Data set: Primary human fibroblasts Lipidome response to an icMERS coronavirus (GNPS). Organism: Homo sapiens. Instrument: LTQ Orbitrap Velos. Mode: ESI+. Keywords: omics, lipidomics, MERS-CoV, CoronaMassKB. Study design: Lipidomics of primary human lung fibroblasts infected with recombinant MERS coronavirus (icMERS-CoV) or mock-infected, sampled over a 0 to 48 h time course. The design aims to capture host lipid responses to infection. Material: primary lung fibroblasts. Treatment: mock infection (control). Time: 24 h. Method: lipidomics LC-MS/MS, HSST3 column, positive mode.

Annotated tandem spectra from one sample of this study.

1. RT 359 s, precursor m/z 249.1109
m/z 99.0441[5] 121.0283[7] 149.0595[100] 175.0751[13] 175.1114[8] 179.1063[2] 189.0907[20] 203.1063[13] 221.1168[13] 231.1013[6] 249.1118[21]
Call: Composition C14H17O4+; not identified further. (p = 1.00).
Assigned peaks: 99.0441 C5H7O2+; 121.0283 C7H5O2+; 149.0595 C9H9O2+; 175.0751 C11H11O2+ loss of C3H6O2; 175.1114 C12H15O+ loss of C2H2O3; 189.0907 C12H13O2+ loss of C2H4O2; 203.1063 C13H15O2+ loss of CH2O2; 221.1168 C13H17O3+ loss of CO; 231.1013 C14H15O3+ loss of H2O; 249.1118 precursor

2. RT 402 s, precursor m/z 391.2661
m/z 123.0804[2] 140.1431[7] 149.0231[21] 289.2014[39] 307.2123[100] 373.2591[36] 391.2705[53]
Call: C21H35N4O3+; most likely C21H34N4O3 as [M+H]+. No structure assigned. (p = 0.93).
Chance of each structure for C21H34N4O3 [M+H]+: CCCCC(=O)Nc1cc(NC(=O)CCCC)c(NC(=O)CCCC)cc1N (in silico) (0.13); CC(C)(C)C(=O)Nc1cc(NC(=O)C(C)(C)C)c(NC(=O)C(C)(C)C)cc1N (in silico) (0.05); something else (0.82)
Assigned peaks: 140.1431 C9H18N+; 149.0231 C8H5O3+; 289.2014 C16H25N4O+; 307.2123 C16H27N4O2+ loss of C5H8O; 373.2591 C21H33N4O2+ loss of H2O; 391.2705 precursor

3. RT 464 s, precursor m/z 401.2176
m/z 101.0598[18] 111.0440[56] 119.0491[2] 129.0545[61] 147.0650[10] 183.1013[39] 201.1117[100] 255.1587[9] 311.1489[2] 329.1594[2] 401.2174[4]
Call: Composition C20H33O8+; not identified further. (p = 1.00).
Assigned peaks: 101.0598 C5H9O2+; 111.0440 C6H7O2+; 129.0545 C6H9O3+; 147.0650 C6H11O4+; 183.1013 C10H15O3+; 201.1117 C10H17O4+; 255.1587 C14H23O4+; 401.2174 precursor

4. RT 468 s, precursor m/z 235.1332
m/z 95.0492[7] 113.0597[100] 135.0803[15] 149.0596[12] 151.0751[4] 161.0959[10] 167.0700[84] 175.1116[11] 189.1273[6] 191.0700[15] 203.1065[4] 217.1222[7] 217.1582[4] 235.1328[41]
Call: C14H19O3+; most likely C14H18O3 as [M+H]+. No structure assigned. (p = 0.92).
Assigned peaks: 95.0492 C6H7O+; 113.0597 C6H9O2+; 135.0803 C9H11O+; 149.0596 C9H9O2+ loss of C5H10O; 161.0959 C11H13O+ loss of C3H6O2; 167.0700 C9H11O3+ loss of C5H8; 175.1116 C12H15O+ loss of C2H4O2; 189.1273 C13H17O+ loss of CH2O2; 191.0700 C11H11O3+ loss of C3H8; 217.1222 C14H17O2+ loss of H2O; 235.1328 precursor

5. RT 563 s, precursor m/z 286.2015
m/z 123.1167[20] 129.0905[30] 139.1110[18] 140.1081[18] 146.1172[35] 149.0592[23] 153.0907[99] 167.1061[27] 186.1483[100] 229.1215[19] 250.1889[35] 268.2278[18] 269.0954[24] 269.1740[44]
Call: Composition C15H28NO4+; not identified further. (p = 0.92).
Assigned peaks: 123.1167 C9H15+; 129.0905 C7H13O2+; 139.1110 C9H15O+; 140.1081 C8H14NO+; 146.1172 C7H16NO2+; 149.0592 C9H9O2+; 153.0907 C9H13O2+; 167.1061 C10H15O2+; 186.1483 C10H20NO2+; 269.1740 C15H25O4+ loss of NH3
